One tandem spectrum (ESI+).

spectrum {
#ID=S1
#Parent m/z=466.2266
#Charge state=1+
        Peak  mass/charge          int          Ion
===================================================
           1      84.0604           21
           2      86.0772           45
           3     110.0525           28
           4     120.0625           23
           5     128.0549           26
           6     129.0845           20
           7     136.0593           42
           8     163.0879           18
           9     171.0599           20
          10     187.0596           20
          11     200.1008           27 C6H15N3NaO3+
          12     201.1192           17
          13     275.0826           17
          14     279.1272           25 C7H20N4NaO6+ (C12H13NO lost)
          15     311.1891           18
          16     338.1635           59 C9H25N5NaO7+ (C10H8 lost)
          17     354.2166           18 C18H30N2O5+•
          18     391.1976           22 C19H27N4O5+ (H6NNaO2 lost)
          19     404.2128           17
          20     421.2031           27 C18H30N4NaO6+ (CH3NO lost)
          21     449.1960           32
          22     466.2254          100 C19H33N5NaO7+ (precursor)
}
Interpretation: Ion C19H33N5NaO7+, likely [M+Na]+ of C19H33N5O7; structure open. This ion alone may not settle the call. It comes off at 132 s.

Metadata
MS platform: maXis
Run type: medium control
Method: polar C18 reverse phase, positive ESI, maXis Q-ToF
Strain: Porphyromonas sp. W7784
Medium: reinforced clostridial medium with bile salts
Time: 72 h anaerobic incubation
Extract: methanol
Data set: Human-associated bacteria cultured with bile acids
